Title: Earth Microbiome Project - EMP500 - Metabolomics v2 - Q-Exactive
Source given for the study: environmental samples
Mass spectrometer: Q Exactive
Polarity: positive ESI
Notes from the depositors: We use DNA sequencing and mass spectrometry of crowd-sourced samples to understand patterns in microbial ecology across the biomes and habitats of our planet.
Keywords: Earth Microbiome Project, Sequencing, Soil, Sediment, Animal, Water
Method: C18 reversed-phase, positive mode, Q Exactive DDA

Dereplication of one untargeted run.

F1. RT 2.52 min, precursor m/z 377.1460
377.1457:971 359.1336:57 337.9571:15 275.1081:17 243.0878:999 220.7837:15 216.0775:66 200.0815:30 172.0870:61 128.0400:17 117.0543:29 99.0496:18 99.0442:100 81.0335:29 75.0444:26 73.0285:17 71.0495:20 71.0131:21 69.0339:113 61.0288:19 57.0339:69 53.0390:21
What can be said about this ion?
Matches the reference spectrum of Riboflavin. Formula C17H20N4O6, ion [M+H]+, structure Cc1cc2nc3c(=O)[nH]c(=O)nc-3n(CC(O)C(O)C(O)CO)c2cc1C.
Peaks: 377.1457 C17H21N4O6+ (precursor); 243.0878 C12H11N4O2+ (*n1c2nc(=O)[nH]c(=O)c-2nc2cc(C)c(C)cc21); 216.0775 C11H10N3O2+; 200.0815 C11H10N3O+; 172.0870 C10H10N3+; 117.0543 C5H9O3+; 99.0442 C5H7O2+; 81.0335 C5H5O+; 75.0444 C3H7O2+; 73.0285 C3H5O2+; 71.0495 C4H7O+; 71.0131 C3H3O2+; 69.0339 C4H5O+; 61.0288 C2H5O2+; 57.0339 C3H5O+; 53.0390 C4H5+

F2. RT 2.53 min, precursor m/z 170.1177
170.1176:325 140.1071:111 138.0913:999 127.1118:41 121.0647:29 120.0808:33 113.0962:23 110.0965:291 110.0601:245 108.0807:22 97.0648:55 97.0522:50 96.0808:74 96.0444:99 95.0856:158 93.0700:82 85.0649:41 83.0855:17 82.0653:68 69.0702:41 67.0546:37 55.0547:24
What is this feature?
Ion formula C9H16NO2+; adduct and structure open.
Peaks: 170.1176 C9H16NO2+ (precursor); 140.1071 C8H14NO+; 138.0913 C8H12NO+; 127.1118 C8H15O+; 110.0965 C7H12N+; 110.0601 C6H8NO+; 97.0648 C6H9O+; 96.0808 C6H10N+; 96.0444 C5H6NO+; 95.0856 C7H11+; 93.0700 C7H9+; 85.0649 C5H9O+; 82.0653 C5H8N+; 69.0702 C5H9+

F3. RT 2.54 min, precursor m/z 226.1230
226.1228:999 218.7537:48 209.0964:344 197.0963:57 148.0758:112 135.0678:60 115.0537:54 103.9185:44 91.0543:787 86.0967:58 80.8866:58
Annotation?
C15H16NO+; most likely C15H15NO as [M+H]+. No structure assigned.
Structure candidates for C15H15NO [M+H]+, most likely first: 1-phenyl-1,2,3,4-tetrahydroisoquinolin-6-ol, Oc1ccc2c(c1)CCNC2c1ccccc1 (27%); 1-phenyl-1,2,3,4-tetrahydroisoquinolin-8-ol, Oc1cccc2c1C(c1ccccc1)NCC2 (3%); Oc1ccc2c(c1)C(c1ccccc1)NCC2 (in silico) (3%); not listed (67%)
Peaks: 226.1228 C15H16NO+ (precursor); 209.0964 C15H13O+; 197.0963 C14H13O+; 148.0758 C9H10NO+; 115.0537 C9H7+; 91.0543 C7H7+

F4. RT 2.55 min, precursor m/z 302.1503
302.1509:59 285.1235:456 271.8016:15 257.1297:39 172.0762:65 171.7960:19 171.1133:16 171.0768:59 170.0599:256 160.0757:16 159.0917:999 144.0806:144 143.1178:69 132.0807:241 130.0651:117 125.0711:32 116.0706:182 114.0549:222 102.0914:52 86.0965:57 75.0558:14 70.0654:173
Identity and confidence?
Formula C16H19N3O3, ion [M+H]+. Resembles trp-pro (C(=O)(C(N)Cc1c[nH]c2ccccc12)N1CCCC1C(=O)O) but not peak for peak; possibly an isomer.
Peaks: 302.1509 C16H20N3O3+ (precursor); 285.1235 C16H17N2O3+; 170.0599 C11H8NO+; 159.0917 C10H11N2+; 144.0806 C10H10N+; 132.0807 C9H10N+

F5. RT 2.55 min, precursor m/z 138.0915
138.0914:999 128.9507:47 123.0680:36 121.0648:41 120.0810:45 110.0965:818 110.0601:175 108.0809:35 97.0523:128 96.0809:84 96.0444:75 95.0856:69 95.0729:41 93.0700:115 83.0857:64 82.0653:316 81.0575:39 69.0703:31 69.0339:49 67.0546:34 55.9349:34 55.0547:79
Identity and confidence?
Ion formula C8H12NO+; adduct and structure open.
Peaks: 138.0914 C8H12NO+ (precursor); 121.0648 C8H9O+; 120.0810 C8H10N+; 110.0965 C7H12N+; 110.0601 C6H8NO+; 108.0809 C7H10N+; 96.0809 C6H10N+; 96.0444 C5H6NO+; 95.0856 C7H11+; 93.0700 C7H9+; 83.0857 C6H11+; 82.0653 C5H8N+; 69.0339 C4H5O+; 67.0546 C5H7+; 55.0547 C4H7+

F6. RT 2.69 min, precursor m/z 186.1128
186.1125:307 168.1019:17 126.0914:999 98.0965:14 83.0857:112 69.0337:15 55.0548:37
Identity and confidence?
Ion formula C9H16NO3+; adduct and structure open.
Peaks: 186.1125 C9H16NO3+ (precursor); 126.0914 C7H12NO+; 83.0857 C6H11+

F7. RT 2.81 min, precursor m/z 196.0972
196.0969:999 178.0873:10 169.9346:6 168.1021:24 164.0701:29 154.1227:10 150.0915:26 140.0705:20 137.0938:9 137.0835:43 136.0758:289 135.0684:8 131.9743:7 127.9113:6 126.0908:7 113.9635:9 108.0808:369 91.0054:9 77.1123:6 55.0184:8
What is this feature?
Ion formula C10H14NO3+; adduct and structure open.
Peaks: 196.0969 C10H14NO3+ (precursor); 168.1021 C9H14NO2+; 164.0701 C9H10NO2+; 150.0915 C9H12NO+; 140.0705 C7H10NO2+; 137.0835 C8H11NO+•; 136.0758 C8H10NO+; 108.0808 C7H10N+

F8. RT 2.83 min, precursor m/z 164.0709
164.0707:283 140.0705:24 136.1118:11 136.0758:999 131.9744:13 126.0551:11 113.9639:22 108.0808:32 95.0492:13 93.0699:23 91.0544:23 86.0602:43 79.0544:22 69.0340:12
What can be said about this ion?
Ion formula C9H10NO2+; adduct and structure open.
Peaks: 164.0707 C9H10NO2+ (precursor); 136.0758 C8H10NO+

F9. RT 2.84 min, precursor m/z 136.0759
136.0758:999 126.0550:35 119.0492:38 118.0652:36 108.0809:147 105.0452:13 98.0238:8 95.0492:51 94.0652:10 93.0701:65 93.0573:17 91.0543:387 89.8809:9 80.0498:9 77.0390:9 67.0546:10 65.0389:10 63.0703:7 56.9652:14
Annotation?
Ion formula C8H10NO+; adduct and structure open.
Peaks: 136.0758 C8H10NO+ (precursor); 119.0492 C8H7O+; 118.0652 C8H8N+; 108.0809 C7H10N+; 95.0492 C6H7O+; 93.0701 C7H9+; 91.0543 C7H7+

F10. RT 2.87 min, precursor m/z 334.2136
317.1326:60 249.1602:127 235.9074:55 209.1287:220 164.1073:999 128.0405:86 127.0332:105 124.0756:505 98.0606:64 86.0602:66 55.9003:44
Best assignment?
C18H28N3O3+; most likely C18H27N3O3 as [M+H]+. No structure assigned.
Structure candidates for C18H27N3O3 [M+H]+, most likely first: O=C1CCCN1C=CCC(CCN1CCCC1=O)N1CCCC1=O (in silico) (7%); O=C1CCCN1C1CC(N2CCCC2=O)CC(N2CCCC2=O)C1 (in silico) (3%); not listed (90%)
Peaks: 249.1602 C14H21N2O2+; 209.1287 C11H17N2O2+; 164.1073 C10H14NO+; 124.0756 C7H10NO+; 98.0606 C5H8NO+; 86.0602 C4H8NO+

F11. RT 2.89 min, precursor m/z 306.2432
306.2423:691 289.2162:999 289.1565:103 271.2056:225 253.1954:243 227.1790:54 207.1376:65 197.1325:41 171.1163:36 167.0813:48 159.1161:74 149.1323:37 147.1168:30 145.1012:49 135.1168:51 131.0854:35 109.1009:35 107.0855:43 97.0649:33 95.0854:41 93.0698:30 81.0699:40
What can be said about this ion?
Ion formula C19H32NO2+; adduct and structure open.
Peaks: 306.2423 C19H32NO2+ (precursor); 289.2162 C19H29O2+; 271.2056 C19H27O+; 253.1954 C19H25+; 227.1790 C17H23+; 207.1376 C13H19O2+; 159.1161 C12H15+; 145.1012 C11H13+; 107.0855 C8H11+; 95.0854 C7H11+; 81.0699 C6H9+

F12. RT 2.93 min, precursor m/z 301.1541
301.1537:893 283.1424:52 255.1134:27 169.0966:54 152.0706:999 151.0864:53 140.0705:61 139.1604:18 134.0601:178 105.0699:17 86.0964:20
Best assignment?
Ion formula C17H21N2O3+; adduct and structure open.
Peaks: 301.1537 C17H21N2O3+ (precursor); 169.0966 C8H13N2O2+; 152.0706 C8H10NO2+; 151.0864 C8H11N2O+; 140.0705 C7H10NO2+; 134.0601 C8H8NO+

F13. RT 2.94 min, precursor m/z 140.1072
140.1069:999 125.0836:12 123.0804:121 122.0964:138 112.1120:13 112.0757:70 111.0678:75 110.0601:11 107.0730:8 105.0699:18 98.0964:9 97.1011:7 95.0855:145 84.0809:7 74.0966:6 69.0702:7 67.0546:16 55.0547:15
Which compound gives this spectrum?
Ion formula C8H14NO+; adduct and structure open.
Peaks: 140.1069 C8H14NO+ (precursor); 123.0804 C8H11O+; 122.0964 C8H12N+; 112.1120 C7H14N+; 112.0757 C6H10NO+; 110.0601 C6H8NO+; 105.0699 C8H9+; 98.0964 C6H12N+; 97.1011 C7H13+; 95.0855 C7H11+; 84.0809 C5H10N+; 74.0966 C4H12N+; 69.0702 C5H9+; 67.0546 C5H7+; 55.0547 C4H7+

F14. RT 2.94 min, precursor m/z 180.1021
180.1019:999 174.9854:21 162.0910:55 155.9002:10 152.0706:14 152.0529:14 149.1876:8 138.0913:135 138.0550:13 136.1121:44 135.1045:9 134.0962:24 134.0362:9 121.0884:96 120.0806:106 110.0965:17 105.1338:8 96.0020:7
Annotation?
Ion formula C10H14NO2+; adduct and structure open.
Peaks: 180.1019 C10H14NO2+ (precursor); 162.0910 C10H12NO+; 152.0706 C8H10NO2+; 138.0913 C8H12NO+; 138.0550 C7H8NO2+; 136.1121 C9H14N+; 134.0962 C9H12N+; 120.0806 C8H10N+; 110.0965 C7H12N+

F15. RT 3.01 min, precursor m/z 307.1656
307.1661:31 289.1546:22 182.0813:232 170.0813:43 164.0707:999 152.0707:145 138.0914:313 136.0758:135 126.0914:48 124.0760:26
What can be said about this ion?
Ion formula C16H23N2O4+; adduct and structure open.
Peaks: 307.1661 C16H23N2O4+ (precursor); 182.0813 C9H12NO3+; 170.0813 C8H12NO3+; 164.0707 C9H10NO2+; 152.0707 C8H10NO2+; 138.0914 C8H12NO+; 136.0758 C8H10NO+; 126.0914 C7H12NO+

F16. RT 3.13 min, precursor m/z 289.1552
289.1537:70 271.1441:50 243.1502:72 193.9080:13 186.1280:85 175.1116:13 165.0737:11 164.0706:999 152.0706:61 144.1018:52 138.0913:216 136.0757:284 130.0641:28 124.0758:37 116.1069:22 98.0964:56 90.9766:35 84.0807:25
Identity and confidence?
Ion formula C16H21N2O3+; adduct and structure open.
Peaks: 289.1537 C16H21N2O3+ (precursor); 271.1441 C16H19N2O2+; 243.1502 C15H19N2O+; 186.1280 C13H16N+; 164.0706 C9H10NO2+; 152.0706 C8H10NO2+; 144.1018 C7H14NO2+; 138.0913 C8H12NO+; 136.0757 C8H10NO+; 98.0964 C6H12N+

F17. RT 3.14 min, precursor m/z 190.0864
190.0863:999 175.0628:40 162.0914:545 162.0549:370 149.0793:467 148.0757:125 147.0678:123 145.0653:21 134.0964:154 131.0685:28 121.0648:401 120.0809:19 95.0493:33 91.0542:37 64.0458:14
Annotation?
Ion formula C11H12NO2+; adduct and structure open.
Peaks: 190.0863 C11H12NO2+ (precursor); 162.0914 C10H12NO+; 162.0549 C9H8NO2+; 148.0757 C9H10NO+; 147.0678 C9H9NO+•; 134.0964 C9H12N+; 121.0648 C8H9O+; 95.0493 C6H7O+; 91.0542 C7H7+

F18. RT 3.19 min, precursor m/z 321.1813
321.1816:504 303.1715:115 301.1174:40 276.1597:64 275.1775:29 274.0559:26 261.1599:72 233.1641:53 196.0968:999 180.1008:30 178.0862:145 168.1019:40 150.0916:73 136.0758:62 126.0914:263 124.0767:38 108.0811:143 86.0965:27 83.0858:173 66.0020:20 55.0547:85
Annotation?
Tentative composition C17H25N2O4+.
Peaks: 321.1816 C17H25N2O4+ (precursor); 276.1597 C16H22NO3+; 261.1599 C15H21N2O2+; 233.1641 C14H21N2O+; 196.0968 C10H14NO3+; 178.0862 C10H12NO2+; 168.1019 C9H14NO2+; 150.0916 C9H12NO+; 136.0758 C8H10NO+; 126.0914 C7H12NO+; 108.0811 C7H10N+; 83.0858 C6H11+; 55.0547 C4H7+

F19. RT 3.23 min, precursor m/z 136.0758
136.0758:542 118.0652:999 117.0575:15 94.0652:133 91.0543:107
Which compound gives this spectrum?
Ion formula C8H10NO+; adduct and structure open.
Peaks: 136.0758 C8H10NO+ (precursor); 118.0652 C8H8N+; 94.0652 C6H8N+; 91.0543 C7H7+

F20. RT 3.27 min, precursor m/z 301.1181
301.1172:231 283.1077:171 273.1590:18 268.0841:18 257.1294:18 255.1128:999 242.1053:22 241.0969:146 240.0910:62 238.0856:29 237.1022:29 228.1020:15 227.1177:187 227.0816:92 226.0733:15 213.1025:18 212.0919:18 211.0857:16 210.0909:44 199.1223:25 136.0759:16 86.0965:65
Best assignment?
C16H17N2O4+; most likely C16H16N2O4 as [M+H]+. No structure assigned.
Structure candidates for C16H16N2O4 [M+H]+, most likely first: C=CC1=C(C)C(=CC2=C(C)C(=CCC(=O)O)C(=O)N2)NC1=O (in silico) (5%); C=CC1=C(C)C(=O)NC1=CC1=C(C)C(=CCC(=O)O)C(=O)N1 (in silico) (5%); not listed (90%)
Peaks: 301.1172 C16H17N2O4+ (precursor); 283.1077 C16H15N2O3+; 255.1128 C15H15N2O2+; 241.0969 C14H13N2O2+; 227.1177 C14H15N2O+; 227.0816 C13H11N2O2+; 210.0909 C14H12NO+

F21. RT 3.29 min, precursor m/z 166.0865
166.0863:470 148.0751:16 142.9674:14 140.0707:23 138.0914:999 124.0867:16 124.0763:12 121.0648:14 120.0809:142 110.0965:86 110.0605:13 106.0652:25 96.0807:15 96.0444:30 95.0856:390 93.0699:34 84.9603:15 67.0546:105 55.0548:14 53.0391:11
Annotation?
Ion formula C9H12NO2+; adduct and structure open.
Peaks: 166.0863 C9H12NO2+ (precursor); 138.0914 C8H12NO+; 120.0809 C8H10N+; 110.0965 C7H12N+; 95.0856 C7H11+; 67.0546 C5H7+

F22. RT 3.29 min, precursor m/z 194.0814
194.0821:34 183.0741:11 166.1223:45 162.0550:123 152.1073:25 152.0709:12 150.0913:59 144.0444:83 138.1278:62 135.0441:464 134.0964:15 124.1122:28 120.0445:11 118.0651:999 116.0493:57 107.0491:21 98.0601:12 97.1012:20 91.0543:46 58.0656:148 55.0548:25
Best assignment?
C10H12NO3+; most likely C10H11NO3 as [M+H]+. No structure assigned.
Peaks: 162.0550 C9H8NO2+; 150.0913 C9H12NO+; 144.0444 C9H6NO+; 135.0441 C8H7O2+; 118.0651 C8H8N+; 116.0493 C8H6N+; 91.0543 C7H7+; 58.0656 C3H8N+

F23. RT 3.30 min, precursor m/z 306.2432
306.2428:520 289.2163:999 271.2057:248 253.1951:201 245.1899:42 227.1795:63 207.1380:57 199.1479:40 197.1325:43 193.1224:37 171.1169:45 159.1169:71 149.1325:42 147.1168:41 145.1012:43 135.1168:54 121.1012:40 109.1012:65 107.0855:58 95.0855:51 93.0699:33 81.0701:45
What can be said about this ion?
Ion formula C19H32NO2+; adduct and structure open.
Peaks: 306.2428 C19H32NO2+ (precursor); 289.2163 C19H29O2+; 271.2057 C19H27O+; 253.1951 C19H25+; 245.1899 C17H25O+; 227.1795 C17H23+; 207.1380 C13H19O2+; 159.1169 C12H15+; 149.1325 C11H17+; 145.1012 C11H13+; 109.1012 C8H13+; 107.0855 C8H11+; 95.0855 C7H11+; 81.0701 C6H9+

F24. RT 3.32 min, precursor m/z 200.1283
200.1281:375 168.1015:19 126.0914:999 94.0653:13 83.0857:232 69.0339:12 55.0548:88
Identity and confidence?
Ion formula C10H18NO3+; adduct and structure open.
Peaks: 200.1281 C10H18NO3+ (precursor); 126.0914 C7H12NO+; 83.0857 C6H11+; 55.0548 C4H7+

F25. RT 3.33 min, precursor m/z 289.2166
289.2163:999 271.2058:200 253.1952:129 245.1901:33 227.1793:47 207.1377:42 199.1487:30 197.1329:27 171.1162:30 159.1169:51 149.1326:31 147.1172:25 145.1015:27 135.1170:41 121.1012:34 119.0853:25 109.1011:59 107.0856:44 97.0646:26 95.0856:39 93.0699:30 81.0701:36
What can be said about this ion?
Ion formula C19H29O2+; adduct and structure open. Likely class: Steroids and steroid derivatives. Possibly an in-source product of F23.
Peaks: 289.2163 C19H29O2+ (precursor); 271.2058 C19H27O+; 253.1952 C19H25+; 245.1901 C17H25O+; 227.1793 C17H23+; 207.1377 C13H19O2+; 199.1487 C15H19+; 171.1162 C13H15+; 159.1169 C12H15+; 149.1326 C11H17+; 145.1015 C11H13+; 119.0853 C9H11+; 109.1011 C8H13+; 107.0856 C8H11+; 97.0646 C6H9O+; 95.0856 C7H11+; 93.0699 C7H9+; 81.0701 C6H9+
